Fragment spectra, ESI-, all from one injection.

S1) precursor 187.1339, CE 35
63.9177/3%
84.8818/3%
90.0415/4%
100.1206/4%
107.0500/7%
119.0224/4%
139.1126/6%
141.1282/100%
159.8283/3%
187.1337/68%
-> Ion formula C10H19O3-; adduct and structure open. Likely class: Fatty Acyls. Confidence 1.00. Retention 9.8 min.
Peak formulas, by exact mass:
  m/z 107.0500 C7H7O- (C3H12O2 lost)
  m/z 139.1126 C9H15O- (CH4O2 lost)
  m/z 141.1282 C9H17O- (CH2O2 lost)
  m/z 187.1337 C10H19O3- (precursor)

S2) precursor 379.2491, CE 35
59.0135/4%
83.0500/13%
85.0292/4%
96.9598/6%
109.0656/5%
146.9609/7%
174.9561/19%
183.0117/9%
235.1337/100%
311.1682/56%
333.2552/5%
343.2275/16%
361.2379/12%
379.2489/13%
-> Ion C22H35O5-, likely [M-H]- of C22H36O5; structure open. Likely class: Fatty Acyls. Confidence 0.98. Retention 9.8 min.
Candidates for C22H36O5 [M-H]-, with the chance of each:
  1a,1b-dihomo-PGE2 (LMFA03010155), CCCCCC(O)C=CC1C(O)CC(=O)C1CC=CCCCCCC(=O)O: 0.08
  Dihomo-PGI2, CCCCCC(O)C=CC1C(O)CC2OC(=CCCCCCC(=O)O)CC21: 0.05
  none of these: 0.87
Peak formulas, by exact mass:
  m/z 59.0135 C2H3O2-
  m/z 83.0500 C5H7O-
  m/z 85.0292 C4H5O2-
  m/z 109.0656 C7H9O-
  m/z 235.1337 C14H19O3-
  m/z 343.2275 C22H31O3- (2 H2O lost)
  m/z 361.2379 C22H33O4- (H2O lost)
  m/z 379.2489 C22H35O5- (precursor)

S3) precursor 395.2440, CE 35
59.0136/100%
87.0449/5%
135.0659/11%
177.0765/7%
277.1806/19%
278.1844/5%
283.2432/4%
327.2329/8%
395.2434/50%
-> Ion formula C22H35O6-; adduct and structure open. Confidence 1.00. Retention 9.8 min.
Peak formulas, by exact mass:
  m/z 59.0136 C2H3O2-
  m/z 87.0449 C4H7O2-
  m/z 135.0659 C5H11O4-
  m/z 177.0765 C7H13O5-
  m/z 277.1806 C17H25O3-
  m/z 395.2434 C22H35O6- (precursor)

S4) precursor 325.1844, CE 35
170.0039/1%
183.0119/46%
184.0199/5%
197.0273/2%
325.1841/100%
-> Ion formula C18H29O3S-; adduct and structure open. Confidence 1.00. Retention 9.8 min.
Peak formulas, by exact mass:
  m/z 183.0119 C8H7O3S-
  m/z 184.0199 C8H8O3S-•
  m/z 197.0273 C9H9O3S-
  m/z 325.1841 C18H29O3S- (precursor)

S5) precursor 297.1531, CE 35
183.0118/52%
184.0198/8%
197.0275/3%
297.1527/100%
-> Ion C16H25O3S-, likely [M-H]- of C16H26O3S; structure open. Confidence 1.00. Retention 9.8 min.
Candidates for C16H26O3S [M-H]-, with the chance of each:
  4-decan-3-ylbenzenesulfonic acid, CCCCCCCC(CC)c1ccc(S(=O)(=O)O)cc1: 0.19
  4-decan-2-ylbenzenesulfonic acid, CCCCCCCCC(C)c1ccc(S(=O)(=O)O)cc1: 0.07
  4-decylbenzenesulfonic acid, CCCCCCCCCCc1ccc(S(=O)(=O)O)cc1: 0.05
  4-decan-5-ylbenzenesulfonic acid, CCCCCC(CCCC)c1ccc(S(=O)(=O)O)cc1: 0.04
  C10-LAS, CCCCCCC(CCC)c1ccc(S(=O)(=O)O)cc1: 0.04
  none of these: 0.61
Peak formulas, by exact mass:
  m/z 183.0118 C8H7O3S-
  m/z 184.0198 C8H8O3S-•
  m/z 197.0275 C9H9O3S-
  m/z 297.1527 C16H25O3S- (precursor)

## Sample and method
Organism or sample type: Homo sapiens
Mass spectrometer: Thermo Fusion Tribrid Orbitrap
Preparation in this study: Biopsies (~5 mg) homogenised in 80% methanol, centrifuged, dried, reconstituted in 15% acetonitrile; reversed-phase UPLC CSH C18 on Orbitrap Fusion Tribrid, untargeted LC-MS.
Sample: clinical group: ulcerative colitis; treatment: before FMT-AID; material: colon biopsy; factor: Pre-FMT; sample source: Biopsy
Study: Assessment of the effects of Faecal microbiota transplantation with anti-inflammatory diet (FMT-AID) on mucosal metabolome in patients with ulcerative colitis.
